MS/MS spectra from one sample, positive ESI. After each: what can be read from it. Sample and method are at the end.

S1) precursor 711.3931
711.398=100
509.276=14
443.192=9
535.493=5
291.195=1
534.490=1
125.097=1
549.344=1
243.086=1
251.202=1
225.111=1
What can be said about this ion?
Not annotated. Retention 593 s.

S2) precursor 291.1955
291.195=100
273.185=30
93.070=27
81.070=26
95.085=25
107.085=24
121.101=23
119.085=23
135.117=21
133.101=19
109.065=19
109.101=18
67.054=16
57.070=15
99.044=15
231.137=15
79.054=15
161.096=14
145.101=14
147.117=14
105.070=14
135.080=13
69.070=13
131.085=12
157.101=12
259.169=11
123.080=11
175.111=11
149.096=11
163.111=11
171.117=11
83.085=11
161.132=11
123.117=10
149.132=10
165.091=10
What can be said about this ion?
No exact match. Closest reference: Normethandrone, CC1(O)CCC2C3CCC4=CC(=O)CCC4C3CCC21C ([M+H]+ 289.2162), shifted by +1.9793 (+O -CH2). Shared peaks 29, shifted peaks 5. Ion C18H27O3+, neutral C18H26O3. The scaffold is a hypothesis. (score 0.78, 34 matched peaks). Retention 593 s.
Annotated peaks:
- 57.070: C4H9+
- 67.054: C5H7+
- 69.070: C5H9+
- 79.054: C6H7+
- 81.070: C6H9+
- 93.070: C7H9+
- 95.085: C7H11+
- 105.070: C8H9+
- 107.085: C8H11+
- 109.065: C7H9O+
- 109.101: C8H13+
- 119.085: C9H11+
- 121.101: C9H13+
- 123.080: C8H11O+
- 123.117: C9H15+
- 131.085: C10H11+
- 133.101: C10H13+
- 135.080: C9H11O+
- 135.117: C10H15+
- 145.101: C11H13+
- 147.117: C11H15+
- 149.096: C10H13O+
- 149.132: C11H17+
- 157.101: C12H13+
- 161.096: C11H13O+
- 161.132: C12H17+
- 163.111: C11H15O+
- 165.091: C10H13O2+
- 171.117: C13H15+
- 175.111: C12H15O+
- 273.185: C18H25O2+
- 291.195: precursor

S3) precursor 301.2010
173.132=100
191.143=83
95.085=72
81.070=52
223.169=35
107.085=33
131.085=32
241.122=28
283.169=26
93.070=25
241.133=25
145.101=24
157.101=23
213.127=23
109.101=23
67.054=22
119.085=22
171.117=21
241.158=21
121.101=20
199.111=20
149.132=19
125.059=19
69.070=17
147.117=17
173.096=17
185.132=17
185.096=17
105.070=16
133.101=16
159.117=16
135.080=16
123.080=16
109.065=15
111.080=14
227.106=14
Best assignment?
C16H29O5+; most likely C16H28O5 as [M+H]+. No structure assigned. Confidence 0.96. Retention 556 s.
Annotated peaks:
- 67.054: C5H7+
- 69.070: C5H9+
- 81.070: C6H9+
- 93.070: C7H9+
- 95.085: C7H11+
- 105.070: C8H9+
- 107.085: C8H11+
- 109.065: C7H9O+
- 109.101: C8H13+
- 111.080: C7H11O+
- 119.085: C9H11+
- 121.101: C9H13+
- 123.080: C8H11O+
- 125.059: C7H9O2+
- 131.085: C10H11+
- 133.101: C10H13+
- 135.080: C9H11O+
- 145.101: C11H13+
- 147.117: C11H15+
- 149.132: C11H17+
- 157.101: C12H13+
- 159.117: C12H15+
- 171.117: C13H15+
- 173.132: C13H17+
- 185.096: C13H13O+
- 185.132: C14H17+
- 191.143: C13H19O+
- 199.111: C14H15O+
- 213.127: C15H17O+
- 223.169: C14H23O2+

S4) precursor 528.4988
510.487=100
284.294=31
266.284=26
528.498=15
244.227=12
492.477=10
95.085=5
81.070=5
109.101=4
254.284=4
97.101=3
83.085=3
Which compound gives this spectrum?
Ion formula C32H66NO4+; adduct and structure open. Confidence 1.00. Retention 587 s.
Annotated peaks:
- 81.070: C6H9+
- 95.085: C7H11+
- 244.227: C14H30NO2+
- 266.284: C18H36N+
- 284.294: C18H38NO+
- 492.477: C32H62NO2+
- 510.487: C32H64NO3+
- 528.498: precursor

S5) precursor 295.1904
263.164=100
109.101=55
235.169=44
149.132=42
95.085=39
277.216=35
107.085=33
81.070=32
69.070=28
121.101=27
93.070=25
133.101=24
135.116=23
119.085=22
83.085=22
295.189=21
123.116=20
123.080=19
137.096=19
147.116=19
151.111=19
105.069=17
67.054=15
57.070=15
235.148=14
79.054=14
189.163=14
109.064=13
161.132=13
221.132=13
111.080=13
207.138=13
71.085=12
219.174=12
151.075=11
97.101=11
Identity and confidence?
C17H27O4+; most likely C17H26O4 as [M+H]+. No structure assigned. Confidence 0.95. Retention 588 s.
Annotated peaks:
- 57.070: C4H9+
- 67.054: C5H7+
- 69.070: C5H9+
- 71.085: C5H11+
- 79.054: C6H7+
- 81.070: C6H9+
- 83.085: C6H11+
- 93.070: C7H9+
- 95.085: C7H11+
- 97.101: C7H13+
- 105.069: C8H9+
- 107.085: C8H11+
- 109.064: C7H9O+
- 109.101: C8H13+
- 111.080: C7H11O+
- 119.085: C9H11+
- 121.101: C9H13+
- 123.080: C8H11O+
- 123.116: C9H15+
- 133.101: C10H13+
- 135.116: C10H15+
- 137.096: C9H13O+
- 147.116: C11H15+
- 149.132: C11H17+
- 151.075: C9H11O2+
- 151.111: C10H15O+
- 161.132: C12H17+
- 189.163: C14H21+
- 207.138: C13H19O2+
- 219.174: C15H23O+
- 235.169: C15H23O2+
- 263.164: C16H23O3+
- 295.189: precursor

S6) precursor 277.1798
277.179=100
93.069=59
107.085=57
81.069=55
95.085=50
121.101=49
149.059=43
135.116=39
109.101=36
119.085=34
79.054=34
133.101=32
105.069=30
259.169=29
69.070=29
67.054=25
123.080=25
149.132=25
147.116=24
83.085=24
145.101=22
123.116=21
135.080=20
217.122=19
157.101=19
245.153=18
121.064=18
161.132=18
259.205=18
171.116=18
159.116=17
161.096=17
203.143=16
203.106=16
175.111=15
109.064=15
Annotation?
Level 3: related to the [M+H-H2O]+ ion of Walleminone, C=C1CC(O)C(O)C(C)C(=O)CC2C1CC2(C)C, with +C2H2O (+42.0106 Da). (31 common, 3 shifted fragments) Ion formula C17H25O3+. The formula is firmer than the structure. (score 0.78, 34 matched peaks). Retention 565 s.
Annotated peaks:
- 67.054: C5H7+
- 69.070: C5H9+
- 79.054: C6H7+
- 81.069: C6H9+
- 83.085: C6H11+
- 93.069: C7H9+
- 95.085: C7H11+
- 105.069: C8H9+
- 107.085: C8H11+
- 109.064: C7H9O+
- 109.101: C8H13+
- 119.085: C9H11+
- 121.064: C8H9O+
- 121.101: C9H13+
- 123.080: C8H11O+
- 123.116: C9H15+
- 133.101: C10H13+
- 135.080: C9H11O+
- 135.116: C10H15+
- 145.101: C11H13+
- 147.116: C11H15+
- 157.101: C12H13+
- 159.116: C12H15+
- 161.096: C11H13O+
- 161.132: C12H17+
- 171.116: C13H15+
- 175.111: C12H15O+
- 203.106: C13H15O2+
- 203.143: C14H19O+
- 217.122: C14H17O2+
- 259.169: C17H23O2+
- 277.179: precursor

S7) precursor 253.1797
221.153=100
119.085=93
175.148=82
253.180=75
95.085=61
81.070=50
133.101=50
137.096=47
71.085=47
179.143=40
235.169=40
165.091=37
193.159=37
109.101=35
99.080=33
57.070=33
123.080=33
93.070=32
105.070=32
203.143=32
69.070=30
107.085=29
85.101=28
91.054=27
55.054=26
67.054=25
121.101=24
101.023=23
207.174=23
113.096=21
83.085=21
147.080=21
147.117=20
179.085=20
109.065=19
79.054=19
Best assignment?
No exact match. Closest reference: Methyl jasmonate, CCC=CCC1C(=O)CCC1CC(=O)OC ([M+H]+ 225.1485), shifted by +28.0313 (+C2H4). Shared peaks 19, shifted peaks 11. Likely C15H24O3, observed as [M+H]+. Treat the relationship as a lead only. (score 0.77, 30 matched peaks). Retention 574 s.
Annotated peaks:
- 55.054: C4H7+
- 57.070: C4H9+
- 67.054: C5H7+
- 69.070: C5H9+
- 79.054: C6H7+
- 81.070: C6H9+
- 83.085: C6H11+
- 85.101: C6H13+
- 91.054: C7H7+
- 93.070: C7H9+
- 95.085: C7H11+
- 105.070: C8H9+
- 107.085: C8H11+
- 109.065: C7H9O+
- 109.101: C8H13+
- 113.096: C7H13O+
- 119.085: C9H11+
- 121.101: C9H13+
- 123.080: C8H11O+
- 133.101: C10H13+
- 137.096: C9H13O+
- 147.117: C11H15+
- 165.091: C10H13O2+
- 175.148: C13H19+
- 179.143: C12H19O+
- 193.159: C13H21O+
- 203.143: C14H19O+
- 221.153: C14H21O2+
- 235.169: C15H23O2+
- 253.180: precursor

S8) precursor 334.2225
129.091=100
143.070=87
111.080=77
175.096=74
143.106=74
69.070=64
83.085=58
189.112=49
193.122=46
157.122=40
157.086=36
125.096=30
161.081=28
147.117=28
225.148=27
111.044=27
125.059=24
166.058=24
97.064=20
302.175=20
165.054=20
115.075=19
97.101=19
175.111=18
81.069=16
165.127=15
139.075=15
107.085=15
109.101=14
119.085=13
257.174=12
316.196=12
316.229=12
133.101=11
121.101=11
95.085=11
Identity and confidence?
C16H32NO6+; most likely C16H28O6 as [M+NH4]+. No structure assigned. Confidence 0.95. Retention 567 s.
Annotated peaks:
- 69.070: C5H9+
- 81.069: C6H9+
- 83.085: C6H11+
- 95.085: C7H11+
- 97.064: C6H9O+
- 97.101: C7H13+
- 107.085: C8H11+
- 109.101: C8H13+
- 111.044: C6H7O2+
- 111.080: C7H11O+
- 115.075: C6H11O2+
- 119.085: C9H11+
- 121.101: C9H13+
- 125.059: C7H9O2+
- 125.096: C8H13O+
- 129.091: C7H13O2+
- 133.101: C10H13+
- 139.075: C8H11O2+
- 143.070: C7H11O3+
- 143.106: C8H15O2+
- 147.117: C11H15+
- 157.086: C8H13O3+
- 157.122: C9H17O2+
- 161.081: C7H13O4+
- 165.054: C9H9O3+
- 165.127: C11H17O+
- 175.096: C8H15O4+
- 175.111: C12H15O+
- 189.112: C9H17O4+
- 225.148: C13H21O3+
- 257.174: C14H25O4+

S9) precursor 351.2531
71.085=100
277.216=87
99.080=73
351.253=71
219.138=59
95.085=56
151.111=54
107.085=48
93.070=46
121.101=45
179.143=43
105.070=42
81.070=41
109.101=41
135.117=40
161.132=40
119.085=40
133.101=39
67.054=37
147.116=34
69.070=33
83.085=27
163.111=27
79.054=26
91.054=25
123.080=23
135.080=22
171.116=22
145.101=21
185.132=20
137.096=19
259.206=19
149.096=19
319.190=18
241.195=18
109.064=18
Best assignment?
Ion formula C21H35O4+; adduct and structure open. Confidence 1.00. Retention 583 s.
Annotated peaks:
- 67.054: C5H7+
- 69.070: C5H9+
- 71.085: C5H11+
- 79.054: C6H7+
- 81.070: C6H9+
- 83.085: C6H11+
- 91.054: C7H7+
- 93.070: C7H9+
- 95.085: C7H11+
- 99.080: C6H11O+
- 105.070: C8H9+
- 107.085: C8H11+
- 109.064: C7H9O+
- 109.101: C8H13+
- 119.085: C9H11+
- 121.101: C9H13+
- 123.080: C8H11O+
- 133.101: C10H13+
- 135.080: C9H11O+
- 135.117: C10H15+
- 137.096: C9H13O+
- 145.101: C11H13+
- 147.116: C11H15+
- 149.096: C10H13O+
- 151.111: C10H15O+
- 161.132: C12H17+
- 163.111: C11H15O+
- 171.116: C13H15+
- 179.143: C12H19O+
- 185.132: C14H17+
- 219.138: C14H19O2+
- 241.195: C18H25+
- 259.206: C18H27O+
- 277.216: C18H29O2+
- 351.253: precursor

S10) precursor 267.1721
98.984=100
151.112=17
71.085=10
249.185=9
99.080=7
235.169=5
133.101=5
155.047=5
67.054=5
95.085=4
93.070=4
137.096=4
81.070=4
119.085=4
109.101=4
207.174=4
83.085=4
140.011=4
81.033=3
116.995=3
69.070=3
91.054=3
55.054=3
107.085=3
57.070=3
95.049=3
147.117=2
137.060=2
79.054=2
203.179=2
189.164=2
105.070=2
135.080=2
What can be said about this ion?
C12H28O4P+; most likely C12H27O4P as [M+H]+. No structure assigned. Confidence 0.99. Retention 594 s.
Annotated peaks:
- 67.054: C5H7+
- 71.085: C5H11+
- 81.070: C6H9+
- 93.070: C7H9+
- 95.085: C7H11+
- 98.984: H4O4P+
- 99.080: C6H11O+
- 133.101: C10H13+
- 137.096: C9H13O+
- 151.112: C10H15O+
- 155.047: C4H12O4P+

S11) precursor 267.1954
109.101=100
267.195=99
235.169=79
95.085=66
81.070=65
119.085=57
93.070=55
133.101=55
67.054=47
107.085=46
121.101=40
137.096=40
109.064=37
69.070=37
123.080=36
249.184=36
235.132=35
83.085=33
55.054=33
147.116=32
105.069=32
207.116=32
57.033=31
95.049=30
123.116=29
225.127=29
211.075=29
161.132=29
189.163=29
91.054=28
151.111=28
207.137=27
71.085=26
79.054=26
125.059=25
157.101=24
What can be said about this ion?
Level 3: related to the [M+H]+ ion of b-Caryophyllene oxide, C=C1CCC2OC2(C)CCC2C1CC2(C)C, with +CH2O2 (+46.0055 Da). 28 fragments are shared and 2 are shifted. That gives C16H26O3 ([M+H]+). The link is tentative. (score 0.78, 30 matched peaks). Retention 566 s.
Annotated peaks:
- 55.054: C4H7+
- 67.054: C5H7+
- 69.070: C5H9+
- 79.054: C6H7+
- 81.070: C6H9+
- 83.085: C6H11+
- 91.054: C7H7+
- 93.070: C7H9+
- 95.049: C6H7O+
- 95.085: C7H11+
- 105.069: C8H9+
- 107.085: C8H11+
- 109.064: C7H9O+
- 109.101: C8H13+
- 119.085: C9H11+
- 121.101: C9H13+
- 123.080: C8H11O+
- 123.116: C9H15+
- 125.059: C7H9O2+
- 133.101: C10H13+
- 137.096: C9H13O+
- 147.116: C11H15+
- 151.111: C10H15O+
- 161.132: C12H17+
- 207.137: C13H19O2+
- 249.184: C16H25O2+
- 267.195: precursor

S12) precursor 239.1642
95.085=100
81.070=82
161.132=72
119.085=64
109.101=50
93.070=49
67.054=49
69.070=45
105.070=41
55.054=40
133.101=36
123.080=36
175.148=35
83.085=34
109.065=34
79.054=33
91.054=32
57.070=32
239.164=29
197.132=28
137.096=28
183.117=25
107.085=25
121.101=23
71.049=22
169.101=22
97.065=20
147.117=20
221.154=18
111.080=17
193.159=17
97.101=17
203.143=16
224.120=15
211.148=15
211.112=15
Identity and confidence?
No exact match. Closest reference: FA 13:1;O2 ([M+H-H2O]+ 227.1642), shifted by +12.0000 (+C). 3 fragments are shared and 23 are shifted. Ion formula C14H23O3+. The formula is firmer than the structure. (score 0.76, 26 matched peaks). Retention 571 s.
Annotated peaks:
- 55.054: C4H7+
- 57.070: C4H9+
- 67.054: C5H7+
- 69.070: C5H9+
- 71.049: C4H7O+
- 79.054: C6H7+
- 81.070: C6H9+
- 83.085: C6H11+
- 91.054: C7H7+
- 93.070: C7H9+
- 95.085: C7H11+
- 97.065: C6H9O+
- 97.101: C7H13+
- 105.070: C8H9+
- 107.085: C8H11+
- 109.065: C7H9O+
- 109.101: C8H13+
- 111.080: C7H11O+
- 119.085: C9H11+
- 121.101: C9H13+
- 123.080: C8H11O+
- 133.101: C10H13+
- 137.096: C9H13O+
- 147.117: C11H15+
- 175.148: C13H19+
- 193.159: C13H21O+
- 239.164: precursor

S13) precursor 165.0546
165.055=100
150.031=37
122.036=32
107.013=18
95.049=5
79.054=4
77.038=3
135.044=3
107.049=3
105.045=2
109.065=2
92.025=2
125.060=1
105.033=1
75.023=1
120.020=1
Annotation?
Not annotated. Retention 555 s.

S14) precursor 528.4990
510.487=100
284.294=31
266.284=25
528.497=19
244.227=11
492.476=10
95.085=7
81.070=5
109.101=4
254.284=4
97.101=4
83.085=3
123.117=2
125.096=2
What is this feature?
Ion formula C32H66NO4+; adduct and structure open. Confidence 1.00. Retention 564 s.
Annotated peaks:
- 81.070: C6H9+
- 95.085: C7H11+
- 109.101: C8H13+
- 244.227: C14H30NO2+
- 266.284: C18H36N+
- 284.294: C18H38NO+
- 492.476: C32H62NO2+
- 510.487: C32H64NO3+
- 528.497: precursor

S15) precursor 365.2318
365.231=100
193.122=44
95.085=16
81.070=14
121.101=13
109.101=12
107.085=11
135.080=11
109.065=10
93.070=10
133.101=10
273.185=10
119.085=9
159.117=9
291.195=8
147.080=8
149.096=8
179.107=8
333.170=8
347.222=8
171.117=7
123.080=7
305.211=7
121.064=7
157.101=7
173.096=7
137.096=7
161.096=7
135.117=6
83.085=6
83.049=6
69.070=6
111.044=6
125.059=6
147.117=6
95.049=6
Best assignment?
Tentative composition C21H33O5+. Confidence 0.87. Retention 561 s.
Annotated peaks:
- 69.070: C5H9+
- 81.070: C6H9+
- 83.049: C5H7O+
- 83.085: C6H11+
- 93.070: C7H9+
- 95.049: C6H7O+
- 95.085: C7H11+
- 107.085: C8H11+
- 109.065: C7H9O+
- 109.101: C8H13+
- 111.044: C6H7O2+
- 119.085: C9H11+
- 121.064: C8H9O+
- 121.101: C9H13+
- 123.080: C8H11O+
- 125.059: C7H9O2+
- 133.101: C10H13+
- 135.080: C9H11O+
- 135.117: C10H15+
- 137.096: C9H13O+
- 147.080: C10H11O+
- 147.117: C11H15+
- 149.096: C10H13O+
- 157.101: C12H13+
- 159.117: C12H15+
- 161.096: C11H13O+
- 171.117: C13H15+
- 173.096: C12H13O+
- 179.107: C11H15O2+
- 193.122: C12H17O2+
- 273.185: C18H25O2+
- 291.195: C18H27O3+
- 305.211: C19H29O3+
- 347.222: C21H31O4+
- 365.231: precursor

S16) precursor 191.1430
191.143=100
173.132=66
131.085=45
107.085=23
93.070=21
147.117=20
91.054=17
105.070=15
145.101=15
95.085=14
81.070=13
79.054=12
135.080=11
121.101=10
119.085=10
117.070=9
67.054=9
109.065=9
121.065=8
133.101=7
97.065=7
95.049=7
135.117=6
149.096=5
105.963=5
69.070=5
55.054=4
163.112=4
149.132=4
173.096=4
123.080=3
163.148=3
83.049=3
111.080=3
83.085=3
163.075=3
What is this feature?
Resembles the [M+H]+ spectrum of b-Caryophyllene oxide (C=C1CCC2OC2(C)CCC2C1CC2(C)C, m/z 221.1900); the precursor differs by -C2H6. (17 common, 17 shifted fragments) That gives C13H18O ([M+H]+). The formula is firmer than the structure. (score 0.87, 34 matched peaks). Retention 556 s.
Annotated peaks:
- 67.054: C5H7+
- 69.070: C5H9+
- 79.054: C6H7+
- 81.070: C6H9+
- 83.049: C5H7O+
- 83.085: C6H11+
- 91.054: C7H7+
- 93.070: C7H9+
- 95.049: C6H7O+
- 95.085: C7H11+
- 97.065: C6H9O+
- 105.070: C8H9+
- 107.085: C8H11+
- 109.065: C7H9O+
- 111.080: C7H11O+
- 117.070: C9H9+
- 119.085: C9H11+
- 121.065: C8H9O+
- 121.101: C9H13+
- 123.080: C8H11O+
- 131.085: C10H11+
- 133.101: C10H13+
- 135.080: C9H11O+
- 135.117: C10H15+
- 145.101: C11H13+
- 147.117: C11H15+
- 149.096: C10H13O+
- 149.132: C11H17+
- 163.148: C12H19+
- 173.132: C13H17+
- 191.143: precursor

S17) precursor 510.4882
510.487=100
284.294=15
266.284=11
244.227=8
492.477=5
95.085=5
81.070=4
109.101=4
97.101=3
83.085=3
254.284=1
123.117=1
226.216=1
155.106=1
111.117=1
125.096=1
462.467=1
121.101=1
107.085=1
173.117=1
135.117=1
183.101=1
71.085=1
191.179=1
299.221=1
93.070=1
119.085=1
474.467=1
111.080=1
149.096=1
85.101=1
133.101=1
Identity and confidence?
Ion formula C32H64NO3+; adduct and structure open. Confidence 1.00. Retention 594 s.
Annotated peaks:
- 71.085: C5H11+
- 81.070: C6H9+
- 83.085: C6H11+
- 93.070: C7H9+
- 95.085: C7H11+
- 97.101: C7H13+
- 107.085: C8H11+
- 109.101: C8H13+
- 111.117: C8H15+
- 121.101: C9H13+
- 123.117: C9H15+
- 125.096: C8H13O+
- 135.117: C10H15+
- 155.106: C9H15O2+
- 173.117: C9H17O3+
- 183.101: C10H15O3+
- 191.179: C14H23+
- 226.216: C14H28NO+
- 244.227: C14H30NO2+
- 254.284: C17H36N+
- 266.284: C18H36N+
- 284.294: C18H38NO+
- 462.467: C31H60NO+
- 492.477: C32H62NO2+
- 510.487: precursor

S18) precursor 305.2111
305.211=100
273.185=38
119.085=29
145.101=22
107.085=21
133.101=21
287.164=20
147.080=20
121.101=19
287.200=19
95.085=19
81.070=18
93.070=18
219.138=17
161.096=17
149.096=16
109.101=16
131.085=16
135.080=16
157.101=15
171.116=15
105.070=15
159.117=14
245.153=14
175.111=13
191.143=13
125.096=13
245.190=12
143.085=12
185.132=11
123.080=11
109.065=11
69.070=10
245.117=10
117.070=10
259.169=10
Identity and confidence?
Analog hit: FA 18:3;O2 | [M+H-H2O]+ | delta +12.0000 | +C. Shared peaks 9, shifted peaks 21. Ion formula C19H29O3+. The link is tentative. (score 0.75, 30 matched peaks). Retention 546 s.
Annotated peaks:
- 69.070: C5H9+
- 81.070: C6H9+
- 93.070: C7H9+
- 95.085: C7H11+
- 105.070: C8H9+
- 107.085: C8H11+
- 109.065: C7H9O+
- 109.101: C8H13+
- 117.070: C9H9+
- 119.085: C9H11+
- 121.101: C9H13+
- 123.080: C8H11O+
- 125.096: C8H13O+
- 131.085: C10H11+
- 133.101: C10H13+
- 135.080: C9H11O+
- 143.085: C11H11+
- 145.101: C11H13+
- 147.080: C10H11O+
- 149.096: C10H13O+
- 157.101: C12H13+
- 159.117: C12H15+
- 161.096: C11H13O+
- 171.116: C13H15+
- 175.111: C12H15O+
- 287.200: C19H27O2+
- 305.211: precursor

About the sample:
Acquired on: Orbitrap Fusion Lumos
Study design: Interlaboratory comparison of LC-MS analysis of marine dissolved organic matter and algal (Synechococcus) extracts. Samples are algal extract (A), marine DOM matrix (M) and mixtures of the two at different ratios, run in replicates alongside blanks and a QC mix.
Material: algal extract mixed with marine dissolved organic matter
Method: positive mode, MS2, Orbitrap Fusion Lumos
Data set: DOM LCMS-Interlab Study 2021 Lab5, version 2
